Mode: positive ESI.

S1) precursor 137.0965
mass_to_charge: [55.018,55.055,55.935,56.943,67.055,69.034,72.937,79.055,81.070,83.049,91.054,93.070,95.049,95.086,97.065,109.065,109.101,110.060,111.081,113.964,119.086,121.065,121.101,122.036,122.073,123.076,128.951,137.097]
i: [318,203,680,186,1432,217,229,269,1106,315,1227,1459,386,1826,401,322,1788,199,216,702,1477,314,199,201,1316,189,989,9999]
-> The ion is C9H13O+. It comes off at 174 s.
Peak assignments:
55.018: C3H3O+ loss of C6H10
55.055: C4H7+ loss of C5H6O
67.055: C5H7+ loss of C4H6O
69.034: C4H5O+ loss of C5H8
79.055: C6H7+ loss of C3H6O
81.070: C6H9+ loss of C3H4O
83.049: C5H7O+ loss of C4H6
91.054: C7H7+ loss of C2H6O
93.070: C7H9+ loss of C2H4O
95.049: C6H7O+ loss of C3H6
95.086: C7H11+ loss of C2H2O
97.065: C6H9O+ loss of C3H4
109.065: C7H9O+ loss of C2H4
109.101: C8H13+ loss of CO
111.081: C7H11O+ loss of C2H2
119.086: C9H11+ loss of H2O
121.065: C8H9O+ loss of CH4
122.073: C8H10O+•
137.097: C9H13O+ precursor

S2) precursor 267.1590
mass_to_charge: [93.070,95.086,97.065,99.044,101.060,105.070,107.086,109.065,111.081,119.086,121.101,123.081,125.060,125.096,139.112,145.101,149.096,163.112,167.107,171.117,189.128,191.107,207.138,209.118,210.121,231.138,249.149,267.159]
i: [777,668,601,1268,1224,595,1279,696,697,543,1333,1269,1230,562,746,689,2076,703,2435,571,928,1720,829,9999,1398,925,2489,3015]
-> The ion is C15H23O4+. It comes off at 177 s.
Peak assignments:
93.070: C7H9+
95.086: C7H11+
97.065: C6H9O+
99.044: C5H7O2+
101.060: C5H9O2+
105.070: C8H9+
107.086: C8H11+
109.065: C7H9O+
111.081: C7H11O+
119.086: C9H11+
121.101: C9H13+
123.081: C8H11O+
125.060: C7H9O2+
125.096: C8H13O+
139.112: C9H15O+
145.101: C11H13+
149.096: C10H13O+
163.112: C11H15O+
167.107: C10H15O2+
171.117: C13H15+ loss of C2H8O4
189.128: C13H17O+ loss of C2H6O3
191.107: C12H15O2+ loss of C3H8O2
207.138: C13H19O2+ loss of C2H4O2
209.118: C12H17O3+ loss of C3H6O
231.138: C15H19O2+ loss of 2 H2O
249.149: C15H21O3+ loss of H2O
267.159: C15H23O4+ precursor

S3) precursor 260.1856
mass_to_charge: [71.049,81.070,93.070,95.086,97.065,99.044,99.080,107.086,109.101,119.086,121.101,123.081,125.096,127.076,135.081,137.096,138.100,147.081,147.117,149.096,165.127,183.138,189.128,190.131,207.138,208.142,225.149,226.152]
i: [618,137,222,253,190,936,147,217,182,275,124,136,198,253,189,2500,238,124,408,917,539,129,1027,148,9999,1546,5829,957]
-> Likely formula C13H22O4 ([M+NH4]+, ion C13H26NO4+). It comes off at 179 s.
Peak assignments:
71.049: C4H7O+
99.044: C5H7O2+
137.096: C9H13O+
147.117: C11H15+
149.096: C10H13O+
165.127: C11H17O+ loss of C2H9NO3
189.128: C13H17O+ loss of H9NO3
207.138: C13H19O2+ loss of 2 H2O + NH3
225.149: C13H21O3+ loss of H2O + NH3

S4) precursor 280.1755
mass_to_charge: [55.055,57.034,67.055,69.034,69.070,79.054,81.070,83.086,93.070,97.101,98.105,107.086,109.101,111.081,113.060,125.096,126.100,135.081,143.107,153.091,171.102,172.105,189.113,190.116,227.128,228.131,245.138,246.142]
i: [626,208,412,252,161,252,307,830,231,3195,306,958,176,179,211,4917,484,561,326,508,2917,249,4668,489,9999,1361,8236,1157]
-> Likely formula C12H22O6 ([M+NH4]+, ion C12H26NO6+). It comes off at 176 s.
Peak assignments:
55.055: C4H7+
67.055: C5H7+
83.086: C6H11+
97.101: C7H13+
107.086: C8H11+
125.096: C8H13O+
135.081: C9H11O+
153.091: C9H13O2+
171.102: C9H15O3+
189.113: C9H17O4+ loss of C3H9NO2
227.128: C12H19O4+ loss of 2 H2O + NH3
245.138: C12H21O5+ loss of H2O + NH3

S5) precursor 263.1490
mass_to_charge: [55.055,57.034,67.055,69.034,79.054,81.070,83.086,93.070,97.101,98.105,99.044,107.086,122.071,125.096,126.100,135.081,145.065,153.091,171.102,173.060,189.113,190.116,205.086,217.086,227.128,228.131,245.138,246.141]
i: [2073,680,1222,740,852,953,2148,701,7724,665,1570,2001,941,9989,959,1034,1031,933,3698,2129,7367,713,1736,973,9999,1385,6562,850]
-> [M+H]+ of C12H22O6. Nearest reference: MG 9:1;O2; the fit is partial. The places of the oxygens and of any double bond are not determined. Compound class: monoacylglycerol. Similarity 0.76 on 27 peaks. It comes off at 176 s.
Peak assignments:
55.055: C4H7+
57.034: C3H5O+
67.055: C5H7+
69.034: C4H5O+
79.054: C6H7+
81.070: C6H9+
83.086: C6H11+
93.070: C7H9+
97.101: C7H13+
107.086: C8H11+
125.096: C8H13O+
135.081: C9H11O+
153.091: C9H13O2+
171.102: C9H15O3+ loss of C3H8O3
189.113: C9H17O4+ loss of C3H6O2
227.128: C12H19O4+ loss of 2 H2O
245.138: C12H21O5+ loss of H2O

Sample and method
Sample origin: Homo sapiens
MS platform: Q Exactive
Study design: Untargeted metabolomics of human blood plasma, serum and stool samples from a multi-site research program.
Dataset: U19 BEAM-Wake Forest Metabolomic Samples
